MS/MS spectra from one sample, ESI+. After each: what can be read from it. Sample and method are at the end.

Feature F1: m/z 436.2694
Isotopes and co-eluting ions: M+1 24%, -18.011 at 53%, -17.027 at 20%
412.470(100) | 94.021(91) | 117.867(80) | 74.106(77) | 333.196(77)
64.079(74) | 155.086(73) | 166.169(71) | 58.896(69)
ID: No annotation. It comes off at 28.6 min. CE 23.

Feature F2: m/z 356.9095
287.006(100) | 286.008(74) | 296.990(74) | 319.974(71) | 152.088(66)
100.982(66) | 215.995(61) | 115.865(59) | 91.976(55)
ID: Unknown. It comes off at 28.6 min. CE 23.

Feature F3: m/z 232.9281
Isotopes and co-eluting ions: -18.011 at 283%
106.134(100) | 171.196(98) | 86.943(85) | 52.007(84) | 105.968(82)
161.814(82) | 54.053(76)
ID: Unassigned. It comes off at 29.0 min. CE 23.

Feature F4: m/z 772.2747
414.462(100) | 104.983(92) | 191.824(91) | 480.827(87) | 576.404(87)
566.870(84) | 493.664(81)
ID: No annotation. It comes off at 29.3 min. CE 23.

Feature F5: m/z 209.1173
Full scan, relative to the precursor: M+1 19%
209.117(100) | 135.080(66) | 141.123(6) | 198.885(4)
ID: Ion formula C12H17O3+; adduct and structure open. It comes off at 29.6 min. CE 23.
Peaks:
  209.117 precursor
  135.080 C9H11O+ loss of C3H6O2

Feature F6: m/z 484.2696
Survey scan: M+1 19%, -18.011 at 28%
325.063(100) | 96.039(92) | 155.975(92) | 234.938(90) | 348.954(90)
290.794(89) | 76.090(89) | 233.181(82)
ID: Not annotated. It comes off at 28.6 min. CE 23.

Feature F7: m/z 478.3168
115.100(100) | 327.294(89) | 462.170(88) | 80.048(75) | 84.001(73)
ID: No annotation. It comes off at 28.9 min. CE 23.

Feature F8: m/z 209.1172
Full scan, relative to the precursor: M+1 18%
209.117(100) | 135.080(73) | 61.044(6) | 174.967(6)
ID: Ion formula C12H17O3+; adduct and structure open. It comes off at 28.8 min. CE 23.
Peaks:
  209.117 precursor
  135.080 C9H11O+ loss of C3H6O2

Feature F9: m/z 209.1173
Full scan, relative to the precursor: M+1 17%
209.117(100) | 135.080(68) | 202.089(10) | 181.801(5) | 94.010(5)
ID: Ion formula C12H17O3+; adduct and structure open. It comes off at 29.2 min. CE 23.
Peaks:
  209.117 precursor
  135.080 C9H11O+ loss of C3H6O2

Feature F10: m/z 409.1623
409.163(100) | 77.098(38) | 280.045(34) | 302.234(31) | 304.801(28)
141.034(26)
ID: No annotation. It comes off at 28.6 min. CE 23.

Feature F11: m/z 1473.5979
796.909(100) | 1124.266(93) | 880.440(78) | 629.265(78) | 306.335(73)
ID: No confident match or formula. It comes off at 29.3 min. CE 23.

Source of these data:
Species: Homo sapiens
Instrument: Thermo Orbitrap Exploris 240
Strain: HFF-hTERT fibroblasts
Time: 72 hours post infection
Treatment: HCMV infection (TB40/E-GFP)
Material: cultured fibroblast cells
Sample: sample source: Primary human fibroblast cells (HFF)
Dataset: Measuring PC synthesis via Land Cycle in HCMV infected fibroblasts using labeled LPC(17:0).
